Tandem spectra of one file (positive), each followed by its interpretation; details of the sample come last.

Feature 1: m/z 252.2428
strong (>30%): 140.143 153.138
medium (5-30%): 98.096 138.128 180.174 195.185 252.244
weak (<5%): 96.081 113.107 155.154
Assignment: C15H30N3+; most likely C15H29N3 as [M+H]+. No structure assigned. Retention 3767 s.
Peak formulas, by exact mass: 252.244 C15H30N3+ precursor; 195.185 C12H23N2+ (loss of C3H7N); 180.174 C12H22N+ (loss of C3H8N2); 155.154 C9H19N2+ (loss of C6H11N); 153.138 C9H17N2+ (loss of C6H13N); 140.143 C9H18N+; 138.128 C9H16N+; 98.096 C6H12N+

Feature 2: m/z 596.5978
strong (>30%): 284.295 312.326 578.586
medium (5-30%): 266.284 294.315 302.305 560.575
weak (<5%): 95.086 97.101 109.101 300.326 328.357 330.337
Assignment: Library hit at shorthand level: Cer 38:0;O2 | C38H77NO3 | [M+H]+. Retention 3776 s.
Peak formulas, by exact mass: 578.586 C38H76NO2+ (loss of H2O); 560.575 C38H74NO+ (loss of 2 H2O); 330.337 C20H44NO2+; 312.326 C20H42NO+; 302.305 C18H40NO2+; 294.315 C20H40N+; 284.295 C18H38NO+; 266.284 C18H36N+; 109.101 C8H13+; 97.101 C7H13+; 95.086 C7H11+

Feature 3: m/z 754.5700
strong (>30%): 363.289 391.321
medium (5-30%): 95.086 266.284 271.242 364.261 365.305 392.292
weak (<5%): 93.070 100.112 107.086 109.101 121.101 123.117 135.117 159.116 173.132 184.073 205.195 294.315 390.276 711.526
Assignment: Ion formula C43H81NO7P+; adduct and structure open. Retention 3731 s.
Peak formulas, by exact mass: 392.292 C20H43NO4P+; 391.321 C25H43O3+; 390.276 C20H41NO4P+; 365.305 C23H41O3+; 364.261 C18H39NO4P+; 363.289 C23H39O3+; 294.315 C20H40N+; 271.242 C20H31+; 266.284 C18H36N+; 121.101 C9H13+; 109.101 C8H13+; 95.086 C7H11+; 93.070 C7H9+

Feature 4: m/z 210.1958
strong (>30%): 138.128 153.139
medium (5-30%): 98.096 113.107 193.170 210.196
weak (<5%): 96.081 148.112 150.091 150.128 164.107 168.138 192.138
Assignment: C12H24N3+; most likely C12H23N3 as [M+H]+. No structure assigned. Retention 3750 s.
Peak formulas, by exact mass: 210.196 C12H24N3+ precursor; 193.170 C12H21N2+ (loss of NH3); 153.139 C9H17N2+ (loss of C3H7N); 138.128 C9H16N+ (loss of C3H8N2); 113.107 C6H13N2+ (loss of C6H11N); 98.096 C6H12N+; 96.081 C6H10N+

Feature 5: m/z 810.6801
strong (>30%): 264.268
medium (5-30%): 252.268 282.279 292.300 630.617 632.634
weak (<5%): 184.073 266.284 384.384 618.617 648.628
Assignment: HexCer 18:1;O2/24:1, C48H91NO8, [M+H]+; hexosylceramide by its class-specific fragments. Double-bond positions are not determined. Retention 3801 s.
Peak formulas, by exact mass: 632.634 C42H82NO2+; 630.617 C42H80NO2+; 292.300 C20H38N+; 282.279 C18H36NO+; 264.268 C18H34N+; 252.268 C17H34N+

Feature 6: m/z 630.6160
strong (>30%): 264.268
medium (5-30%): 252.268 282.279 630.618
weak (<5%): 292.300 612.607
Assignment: Lipid: Cer 18:1;O2/24:1 (C42H81NO3, [M+H-H2O]+). Double-bond positions are not determined. Retention 3714 s.
Peak formulas, by exact mass: 630.618 C42H80NO2+ precursor; 612.607 C42H78NO+ (loss of H2O); 282.279 C18H36NO+; 264.268 C18H34N+; 252.268 C17H34N+

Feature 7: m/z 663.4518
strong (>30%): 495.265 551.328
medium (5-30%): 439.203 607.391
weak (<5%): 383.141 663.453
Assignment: Level 2: Tris(2,4-di-tert-butylphenyl)phosphate | C42H63O4P | [M+H]+ | CC(C)(C)c1ccc(OP(=O)(Oc2ccc(C(C)(C)C)cc2C(C)(C)C)Oc2ccc(C(C)(C)C)cc2C(C)(C)C)c(C(C)(C)C)c1. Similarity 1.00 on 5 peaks. Retention 3687 s.
Peak formulas, by exact mass: 663.453 C42H64O4P+ precursor; 607.391 C38H56O4P+ (loss of C4H8); 551.328 C34H48O4P+; 495.265 C30H40O4P+; 439.203 C26H32O4P+; 383.141 C22H24O4P+

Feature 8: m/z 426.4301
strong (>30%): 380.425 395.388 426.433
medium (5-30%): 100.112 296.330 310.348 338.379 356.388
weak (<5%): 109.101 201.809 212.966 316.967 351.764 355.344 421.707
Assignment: C27H56NO2+; most likely C27H55NO2 as [M+H]+. No structure assigned. Retention 3817 s.
Ranked candidates for C27H55NO2 [M+H]+: CCCCCCCCCCCCCCCCCCCCCNC(C(=O)O)C(C)CC (in silico) 17%; 2-(henicosylamino)-4-methylpentanoic acid, CCCCCCCCCCCCCCCCCCCCCNC(CC(C)C)C(=O)O 15%; 2-(docosylamino)-3-methylbutanoic acid, CCCCCCCCCCCCCCCCCCCCCCNC(C(=O)O)C(C)C 8%; not listed 60%
Peak formulas, by exact mass: 426.433 C27H56NO2+ precursor; 395.388 C26H51O2+ (loss of CH5N); 380.425 C26H54N+ (loss of CH2O2); 356.388 C23H50NO+ (loss of C4H6O); 338.379 C23H48N+ (loss of C4H8O2); 310.348 C21H44N+; 296.330 C20H42N+; 100.112 C6H14N+

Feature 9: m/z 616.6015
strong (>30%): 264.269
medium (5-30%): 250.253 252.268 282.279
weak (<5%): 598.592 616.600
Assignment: Head-group and chain ions give ceramide: Cer 18:1;O2/23:1, C41H79NO3, [M+H-H2O]+. Double-bond positions are not determined. Retention 3796 s.
Peak formulas, by exact mass: 616.600 C41H78NO2+ precursor; 282.279 C18H36NO+; 264.269 C18H34N+; 252.268 C17H34N+; 250.253 C17H32N+

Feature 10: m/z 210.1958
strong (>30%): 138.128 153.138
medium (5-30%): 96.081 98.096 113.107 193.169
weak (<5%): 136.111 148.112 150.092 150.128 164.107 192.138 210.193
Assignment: C12H24N3+; most likely C12H23N3 as [M+H]+. No structure assigned. Retention 3689 s.
Peak formulas, by exact mass: 193.169 C12H21N2+ (loss of NH3); 153.138 C9H17N2+ (loss of C3H7N); 150.128 C10H16N+ (loss of C2H8N2); 138.128 C9H16N+ (loss of C3H8N2); 113.107 C6H13N2+ (loss of C6H11N); 98.096 C6H12N+; 96.081 C6H10N+

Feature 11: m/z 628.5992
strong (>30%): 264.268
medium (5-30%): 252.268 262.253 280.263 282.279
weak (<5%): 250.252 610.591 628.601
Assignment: ceramide; Cer 18:1;O2/24:2; C42H79NO3; [M+H-H2O]+. Retention 3761 s.
Peak formulas, by exact mass: 628.601 C42H78NO2+ precursor; 282.279 C18H36NO+; 280.263 C18H34NO+; 264.268 C18H34N+; 262.253 C18H32N+; 252.268 C17H34N+

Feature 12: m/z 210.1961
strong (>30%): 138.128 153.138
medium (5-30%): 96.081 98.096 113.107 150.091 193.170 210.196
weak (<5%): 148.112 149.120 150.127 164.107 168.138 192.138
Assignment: C12H24N3+; most likely C12H23N3 as [M+H]+. No structure assigned. Retention 3812 s.
Peak formulas, by exact mass: 210.196 C12H24N3+ precursor; 193.170 C12H21N2+ (loss of NH3); 153.138 C9H17N2+ (loss of C3H7N); 138.128 C9H16N+ (loss of C3H8N2); 113.107 C6H13N2+ (loss of C6H11N); 98.096 C6H12N+; 96.081 C6H10N+

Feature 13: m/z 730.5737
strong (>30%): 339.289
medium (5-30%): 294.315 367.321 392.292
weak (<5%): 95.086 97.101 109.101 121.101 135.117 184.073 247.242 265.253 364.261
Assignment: Ion formula C41H81NO7P+; adduct and structure open. Class: Glycerophospholipids. Retention 3716 s.
Peak formulas, by exact mass: 367.321 C23H43O3+; 339.289 C21H39O3+; 294.315 C20H40N+

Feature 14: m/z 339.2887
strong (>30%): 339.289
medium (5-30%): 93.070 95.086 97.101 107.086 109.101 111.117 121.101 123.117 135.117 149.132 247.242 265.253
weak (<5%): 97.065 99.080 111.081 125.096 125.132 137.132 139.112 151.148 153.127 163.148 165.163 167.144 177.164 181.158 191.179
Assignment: Ion formula C21H39O3+; adduct and structure open. Possibly formed in the source. Retention 3711 s.
Peak formulas, by exact mass: 339.289 C21H39O3+ precursor; 265.253 C18H33O+ (loss of C3H6O2); 247.242 C18H31+ (loss of C3H8O3); 191.179 C14H23+; 181.158 C12H21O+; 177.164 C13H21+; 167.144 C11H19O+; 165.163 C12H21+; 163.148 C12H19+; 153.127 C10H17O+; 151.148 C11H19+; 149.132 C11H17+; 139.112 C9H15O+; 137.132 C10H17+; 135.117 C10H15+; 125.132 C9H17+; 125.096 C8H13O+; 123.117 C9H15+; 121.101 C9H13+; 111.117 C8H15+; 111.081 C7H11O+; 109.101 C8H13+; 107.086 C8H11+; 97.101 C7H13+; 97.065 C6H9O+; 95.086 C7H11+; 93.070 C7H9+

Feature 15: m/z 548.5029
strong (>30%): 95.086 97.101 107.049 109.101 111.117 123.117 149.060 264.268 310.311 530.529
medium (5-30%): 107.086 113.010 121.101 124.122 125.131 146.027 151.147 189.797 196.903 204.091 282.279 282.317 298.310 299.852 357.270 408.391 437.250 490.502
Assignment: Cer 18:1;O2/17:2, C35H65NO3, [M+H]+; ceramide by its class-specific fragments. Double-bond positions are not determined. Retention 3765 s.
Peak formulas, by exact mass: 310.311 C20H40NO+; 298.310 C19H40NO+; 282.317 C19H40N+; 282.279 C18H36NO+; 264.268 C18H34N+; 151.147 C11H19+; 149.060 C9H9O2+; 123.117 C9H15+; 121.101 C9H13+; 111.117 C8H15+; 109.101 C8H13+; 107.086 C8H11+; 107.049 C7H7O+; 97.101 C7H13+; 95.086 C7H11+

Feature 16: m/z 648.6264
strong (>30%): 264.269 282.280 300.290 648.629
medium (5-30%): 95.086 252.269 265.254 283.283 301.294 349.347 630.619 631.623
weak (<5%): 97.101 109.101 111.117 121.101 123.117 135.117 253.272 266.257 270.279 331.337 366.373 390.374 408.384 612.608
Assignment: Head-group and chain ions give ceramide: Cer 18:1;O2/24:1, C42H81NO3, [M+H]+. Double-bond positions are not determined. Retention 3789 s.
Peak formulas, by exact mass: 648.629 C42H82NO3+ precursor; 630.619 C42H80NO2+ (loss of H2O); 349.347 C24H45O+; 300.290 C18H38NO2+; 282.280 C18H36NO+; 265.254 C18H33O+; 264.269 C18H34N+; 252.269 C17H34N+; 121.101 C9H13+; 111.117 C8H15+; 109.101 C8H13+; 97.101 C7H13+; 95.086 C7H11+

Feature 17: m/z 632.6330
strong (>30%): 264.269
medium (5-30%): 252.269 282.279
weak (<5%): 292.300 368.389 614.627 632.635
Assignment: Lipid: Cer 18:1;O2/24:0 (C42H83NO3, [M+H-H2O]+). Double-bond positions are not determined. Retention 3734 s.
Peak formulas, by exact mass: 632.635 C42H82NO2+ precursor; 292.300 C20H38N+; 282.279 C18H36NO+; 264.269 C18H34N+; 252.269 C17H34N+

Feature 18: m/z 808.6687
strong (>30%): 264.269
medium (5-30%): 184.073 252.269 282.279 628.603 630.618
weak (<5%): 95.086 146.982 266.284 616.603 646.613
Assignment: hexosylceramide; HexCer 18:1;O2/24:2; C48H89NO8; [M+H]+. Retention 3678 s.
Peak formulas, by exact mass: 630.618 C42H80NO2+; 628.603 C42H78NO2+; 282.279 C18H36NO+; 264.269 C18H34N+; 252.269 C17H34N+

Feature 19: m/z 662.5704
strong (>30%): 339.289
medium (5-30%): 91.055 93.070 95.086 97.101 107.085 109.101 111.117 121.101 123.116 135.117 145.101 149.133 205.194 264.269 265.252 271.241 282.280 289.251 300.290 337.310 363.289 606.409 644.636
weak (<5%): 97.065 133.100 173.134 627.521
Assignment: Ion formula C41H76NO5+; adduct and structure open. Retention 3710 s.
Peak formulas, by exact mass: 363.289 C23H39O3+; 339.289 C21H39O3+; 337.310 C22H41O2+; 300.290 C18H38NO2+; 289.251 C20H33O+; 282.280 C18H36NO+; 271.241 C20H31+; 265.252 C18H33O+; 264.269 C18H34N+; 205.194 C15H25+; 149.133 C11H17+; 145.101 C11H13+; 135.117 C10H15+; 133.100 C10H13+; 123.116 C9H15+; 121.101 C9H13+; 111.117 C8H15+; 109.101 C8H13+; 107.085 C8H11+; 97.101 C7H13+; 97.065 C6H9O+; 95.086 C7H11+; 93.070 C7H9+; 91.055 C7H7+

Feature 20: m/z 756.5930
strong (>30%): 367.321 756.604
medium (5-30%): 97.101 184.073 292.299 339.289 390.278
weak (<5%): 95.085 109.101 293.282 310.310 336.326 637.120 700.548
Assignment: Ion formula C43H83NO7P+; adduct and structure open. Retention 3674 s.
Peak formulas, by exact mass: 367.321 C23H43O3+; 339.289 C21H39O3+; 310.310 C20H40NO+; 292.299 C20H38N+; 184.073 C5H15NO4P+; 97.101 C7H13+

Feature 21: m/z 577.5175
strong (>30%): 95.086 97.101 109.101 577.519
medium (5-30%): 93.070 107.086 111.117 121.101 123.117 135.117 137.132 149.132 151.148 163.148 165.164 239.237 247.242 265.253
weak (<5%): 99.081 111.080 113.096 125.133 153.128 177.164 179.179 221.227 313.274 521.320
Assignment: Ion formula C37H69O4+; adduct and structure open. Retention 3708 s.
Peak formulas, by exact mass: 577.519 C37H69O4+ precursor; 265.253 C18H33O+; 247.242 C18H31+; 239.237 C16H31O+; 165.164 C12H21+; 163.148 C12H19+; 151.148 C11H19+; 149.132 C11H17+; 137.132 C10H17+; 135.117 C10H15+; 125.133 C9H17+; 123.117 C9H15+; 121.101 C9H13+; 111.117 C8H15+; 109.101 C8H13+; 107.086 C8H11+; 99.081 C6H11O+; 97.101 C7H13+; 95.086 C7H11+; 93.070 C7H9+

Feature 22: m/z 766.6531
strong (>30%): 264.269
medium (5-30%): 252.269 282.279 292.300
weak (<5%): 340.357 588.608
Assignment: C46H88NO7+; most likely C46H89NO8 as [M+H-H2O]+. No structure assigned. Retention 3714 s.
Peak formulas, by exact mass: 292.300 C20H38N+; 282.279 C18H36NO+; 264.269 C18H34N+; 252.269 C17H34N+

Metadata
Sample origin: Homo sapiens
Instrument: LTQ Orbitrap Velos
Treatment: mock infection
Method: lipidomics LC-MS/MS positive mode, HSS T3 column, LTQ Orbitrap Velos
Material: primary human airway epithelial cells
Time: 0 h
Dataset: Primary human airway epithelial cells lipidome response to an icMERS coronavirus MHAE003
